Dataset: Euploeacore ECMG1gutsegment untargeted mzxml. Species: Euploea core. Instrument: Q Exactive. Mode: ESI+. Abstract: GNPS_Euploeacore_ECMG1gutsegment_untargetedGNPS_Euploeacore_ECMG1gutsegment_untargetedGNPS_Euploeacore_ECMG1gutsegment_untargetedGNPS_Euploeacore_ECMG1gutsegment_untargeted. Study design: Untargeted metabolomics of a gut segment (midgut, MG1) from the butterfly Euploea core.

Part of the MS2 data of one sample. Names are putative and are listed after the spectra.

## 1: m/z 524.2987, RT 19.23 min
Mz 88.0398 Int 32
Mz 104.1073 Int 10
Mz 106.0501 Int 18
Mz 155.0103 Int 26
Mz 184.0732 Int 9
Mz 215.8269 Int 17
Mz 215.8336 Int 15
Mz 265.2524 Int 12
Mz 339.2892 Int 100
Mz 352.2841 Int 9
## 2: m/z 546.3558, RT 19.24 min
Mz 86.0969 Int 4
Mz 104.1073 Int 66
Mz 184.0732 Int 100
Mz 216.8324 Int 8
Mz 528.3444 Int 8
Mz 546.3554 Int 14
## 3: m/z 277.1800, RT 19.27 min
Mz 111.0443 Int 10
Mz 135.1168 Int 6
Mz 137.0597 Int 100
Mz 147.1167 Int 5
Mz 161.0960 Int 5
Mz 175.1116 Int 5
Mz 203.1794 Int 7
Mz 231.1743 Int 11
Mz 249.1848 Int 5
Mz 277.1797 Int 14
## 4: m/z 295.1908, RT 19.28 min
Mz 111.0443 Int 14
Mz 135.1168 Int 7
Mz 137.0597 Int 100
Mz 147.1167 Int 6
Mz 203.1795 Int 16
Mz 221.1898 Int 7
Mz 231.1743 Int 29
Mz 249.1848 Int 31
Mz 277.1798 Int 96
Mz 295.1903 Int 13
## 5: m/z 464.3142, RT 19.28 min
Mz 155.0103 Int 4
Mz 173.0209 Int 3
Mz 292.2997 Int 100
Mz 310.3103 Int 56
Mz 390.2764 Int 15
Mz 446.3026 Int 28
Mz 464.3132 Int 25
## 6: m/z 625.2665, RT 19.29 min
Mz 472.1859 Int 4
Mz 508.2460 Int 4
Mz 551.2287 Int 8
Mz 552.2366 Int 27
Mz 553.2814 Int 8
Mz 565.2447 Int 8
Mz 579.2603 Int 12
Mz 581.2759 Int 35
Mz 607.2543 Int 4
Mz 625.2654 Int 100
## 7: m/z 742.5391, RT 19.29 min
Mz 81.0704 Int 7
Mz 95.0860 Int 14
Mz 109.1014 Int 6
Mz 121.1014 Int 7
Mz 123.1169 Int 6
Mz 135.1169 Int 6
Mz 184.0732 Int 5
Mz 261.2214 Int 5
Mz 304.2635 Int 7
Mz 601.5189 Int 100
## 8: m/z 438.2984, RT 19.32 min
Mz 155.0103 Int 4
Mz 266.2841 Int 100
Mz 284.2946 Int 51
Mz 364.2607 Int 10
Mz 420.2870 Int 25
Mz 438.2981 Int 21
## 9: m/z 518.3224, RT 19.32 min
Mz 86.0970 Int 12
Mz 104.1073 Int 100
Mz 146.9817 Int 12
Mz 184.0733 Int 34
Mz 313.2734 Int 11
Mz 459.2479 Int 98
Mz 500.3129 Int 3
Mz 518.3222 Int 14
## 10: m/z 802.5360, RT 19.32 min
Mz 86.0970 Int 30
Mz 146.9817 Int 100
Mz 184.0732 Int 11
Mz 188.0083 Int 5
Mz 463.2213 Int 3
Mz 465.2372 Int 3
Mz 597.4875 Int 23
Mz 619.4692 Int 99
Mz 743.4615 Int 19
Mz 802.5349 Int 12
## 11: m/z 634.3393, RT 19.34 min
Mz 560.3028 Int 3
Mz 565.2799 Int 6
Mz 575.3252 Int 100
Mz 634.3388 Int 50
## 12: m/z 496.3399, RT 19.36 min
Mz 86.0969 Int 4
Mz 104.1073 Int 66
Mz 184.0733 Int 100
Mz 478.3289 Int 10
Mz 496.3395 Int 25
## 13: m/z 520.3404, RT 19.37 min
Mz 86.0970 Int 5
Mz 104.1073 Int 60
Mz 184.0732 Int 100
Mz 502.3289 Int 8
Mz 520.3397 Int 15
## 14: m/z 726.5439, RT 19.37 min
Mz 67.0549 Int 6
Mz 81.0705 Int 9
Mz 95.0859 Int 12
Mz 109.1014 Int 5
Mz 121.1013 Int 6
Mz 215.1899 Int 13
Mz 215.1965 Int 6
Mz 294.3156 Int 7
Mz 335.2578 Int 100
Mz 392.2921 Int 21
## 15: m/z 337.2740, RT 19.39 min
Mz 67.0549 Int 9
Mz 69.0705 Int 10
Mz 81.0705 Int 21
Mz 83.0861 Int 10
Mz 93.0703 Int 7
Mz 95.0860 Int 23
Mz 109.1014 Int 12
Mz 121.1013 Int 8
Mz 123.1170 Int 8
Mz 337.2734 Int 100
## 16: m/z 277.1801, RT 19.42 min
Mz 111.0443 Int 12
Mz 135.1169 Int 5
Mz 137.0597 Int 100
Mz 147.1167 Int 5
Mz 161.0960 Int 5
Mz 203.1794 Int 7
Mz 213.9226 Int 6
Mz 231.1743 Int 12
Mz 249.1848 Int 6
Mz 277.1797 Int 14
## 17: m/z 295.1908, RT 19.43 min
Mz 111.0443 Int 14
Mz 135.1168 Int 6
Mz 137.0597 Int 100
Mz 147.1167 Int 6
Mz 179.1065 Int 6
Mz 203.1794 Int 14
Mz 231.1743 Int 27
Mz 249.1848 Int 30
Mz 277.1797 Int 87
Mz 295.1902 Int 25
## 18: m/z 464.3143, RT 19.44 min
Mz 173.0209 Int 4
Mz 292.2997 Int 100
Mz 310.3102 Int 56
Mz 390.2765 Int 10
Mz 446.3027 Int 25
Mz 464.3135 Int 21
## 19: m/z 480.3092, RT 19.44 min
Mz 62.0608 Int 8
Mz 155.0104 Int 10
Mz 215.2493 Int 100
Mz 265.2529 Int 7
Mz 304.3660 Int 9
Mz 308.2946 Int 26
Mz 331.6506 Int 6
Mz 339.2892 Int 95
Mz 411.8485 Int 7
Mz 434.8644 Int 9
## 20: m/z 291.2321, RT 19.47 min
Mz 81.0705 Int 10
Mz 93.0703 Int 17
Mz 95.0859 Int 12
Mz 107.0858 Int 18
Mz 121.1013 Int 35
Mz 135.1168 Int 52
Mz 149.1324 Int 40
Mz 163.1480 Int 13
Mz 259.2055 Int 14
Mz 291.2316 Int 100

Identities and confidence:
1 (524.2987): Tentative: LPS 18:1 (C24H46NO9P, [M+H]+).
Peak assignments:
88.0398 = C3H6NO2+
106.0501 = C3H8NO3+
155.0103 = C3H8O5P+
265.2524 = C18H33O+
339.2892 = C21H39O3+
352.2841 = C21H38NO3+
2 (546.3558): Fragments are those of a lysophosphatidylcholine. Mass fits LPC 20:3, C28H52NO7P, as [M+H]+.
Peak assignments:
86.0969 = C5H12N+
104.1073 = C5H14NO+
184.0732 = C5H15NO4P+
528.3444 = C28H51NO6P+
546.3554 = precursor
3 (277.1800): Ion formula C17H25O3+; adduct and structure open.
Peak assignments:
111.0443 = C6H7O2+
135.1168 = C10H15+
137.0597 = C8H9O2+
147.1167 = C11H15+
161.0960 = C11H13O+
175.1116 = C12H15O+
203.1794 = C15H23+
231.1743 = C16H23O+
249.1848 = C16H25O2+
277.1797 = precursor
4 (295.1908): Ion formula C17H27O4+; adduct and structure open.
Peak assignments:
111.0443 = C6H7O2+
135.1168 = C10H15+
137.0597 = C8H9O2+
147.1167 = C11H15+
203.1795 = C15H23+
221.1898 = C15H25O+
231.1743 = C16H23O+
249.1848 = C16H25O2+
277.1798 = C17H25O3+
295.1903 = precursor
5 (464.3142): Lipid LPE O-18:2 (C23H46NO6P, [M+H]+); chains and positions are not fixed.
Peak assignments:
155.0103 = C3H8O5P+
292.2997 = C20H38N+
310.3103 = C20H40NO+
390.2764 = C20H41NO4P+
446.3026 = C23H45NO5P+
464.3132 = precursor
6 (625.2665): Likely formula C35H36N4O7 ([M+H]+, ion C35H37N4O7+).
Peak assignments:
472.1859 = C27H26N3O5+
551.2287 = C32H31N4O5+
552.2366 = C34H34NO6+
553.2814 = C33H37N4O4+
565.2447 = C33H33N4O5+
579.2603 = C34H35N4O5+
581.2759 = C34H37N4O5+
607.2543 = C35H35N4O6+
625.2654 = precursor
7 (742.5391): Ion formula C41H77NO8P+; adduct and structure open.
Peak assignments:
81.0704 = C6H9+
95.0860 = C7H11+
109.1014 = C8H13+
121.1014 = C9H13+
123.1169 = C9H15+
135.1169 = C10H15+
184.0732 = C5H15NO4P+
261.2214 = C18H29O+
304.2635 = C20H34NO+
601.5189 = C39H69O4+
8 (438.2984): C21H44NO6P, seen as [M+H]+: LPE O-16:1.
Peak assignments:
155.0103 = C3H8O5P+
266.2841 = C18H36N+
284.2946 = C18H38NO+
364.2607 = C18H39NO4P+
420.2870 = C21H43NO5P+
438.2981 = precursor
9 (518.3224): LPC 16:0, C24H50NO7P, [M+Na]+ (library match).
Peak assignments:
86.0970 = C5H12N+
104.1073 = C5H14NO+
146.9817 = C2H5NaO4P+
313.2734 = C19H37O3+
459.2479 = C21H41NaO7P+
518.3222 = precursor
10 (802.5360): Likely formula C44H78NO8P ([M+Na]+, ion C44H78NNaO8P+).
Peak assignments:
86.0970 = C5H12N+
146.9817 = C2H5NaO4P+
188.0083 = C4H8NNaO4P+
743.4615 = C41H69NaO8P+
802.5349 = precursor
11 (634.3393): Not annotated.
12 (496.3399): lysophosphatidylcholine; LPC 16:0; C24H50NO7P; [M+H]+.
Peak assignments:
104.1073 = C5H14NO+
184.0733 = C5H15NO4P+
478.3289 = C24H49NO6P+
496.3395 = precursor
13 (520.3404): [M+H]+ of LPC 18:2, C26H50NO7P (rule-based lipid annotation).
Peak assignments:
86.0970 = C5H12N+
104.1073 = C5H14NO+
184.0732 = C5H15NO4P+
502.3289 = C26H49NO6P+
520.3397 = precursor
14 (726.5439): Ion formula C41H77NO7P+; adduct and structure open.
Peak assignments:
67.0549 = C5H7+
81.0705 = C6H9+
95.0859 = C7H11+
109.1014 = C8H13+
121.1013 = C9H13+
294.3156 = C20H40N+
335.2578 = C21H35O3+
392.2921 = C20H43NO4P+
15 (337.2740): Ion formula C21H37O3+; adduct and structure open.
Peak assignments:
67.0549 = C5H7+
69.0705 = C5H9+
81.0705 = C6H9+
83.0861 = C6H11+
93.0703 = C7H9+
95.0860 = C7H11+
109.1014 = C8H13+
121.1013 = C9H13+
123.1170 = C9H15+
337.2734 = precursor
16 (277.1801): Ion formula C17H25O3+; adduct and structure open.
Peak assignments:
111.0443 = C6H7O2+
135.1169 = C10H15+
137.0597 = C8H9O2+
147.1167 = C11H15+
161.0960 = C11H13O+
203.1794 = C15H23+
231.1743 = C16H23O+
249.1848 = C16H25O2+
277.1797 = precursor
17 (295.1908): Ion formula C17H27O4+; adduct and structure open.
Peak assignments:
111.0443 = C6H7O2+
135.1168 = C10H15+
137.0597 = C8H9O2+
147.1167 = C11H15+
179.1065 = C11H15O2+
203.1794 = C15H23+
231.1743 = C16H23O+
249.1848 = C16H25O2+
277.1797 = C17H25O3+
295.1902 = precursor
18 (464.3143): Lipid LPE O-18:2 (C23H46NO6P, [M+H]+); chains and positions are not fixed.
Peak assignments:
173.0209 = C3H10O6P+
292.2997 = C20H38N+
310.3102 = C20H40NO+
390.2765 = C20H41NO4P+
446.3027 = C23H45NO5P+
464.3135 = precursor
19 (480.3092): Lipid: LPE 18:1 (C23H46NO7P, [M+H]+). The chain is known only by its carbons and double bonds.
Peak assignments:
62.0608 = C2H8NO+
155.0104 = C3H8O5P+
265.2529 = C18H33O+
308.2946 = C20H38NO+
339.2892 = C21H39O3+
20 (291.2321): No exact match. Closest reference: FA 18:3;O ([M+H-H2O]+ 277.2162), shifted by +14.0157 (+CH2). Ion formula C19H31O2+. Reads as one more CH2 (methylated form or homolog). The formula is firmer than the structure.
Peak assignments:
81.0705 = C6H9+
93.0703 = C7H9+
95.0859 = C7H11+
107.0858 = C8H11+
121.1013 = C9H13+
135.1168 = C10H15+
149.1324 = C11H17+
163.1480 = C12H19+
259.2055 = C18H27O+
291.2316 = precursor
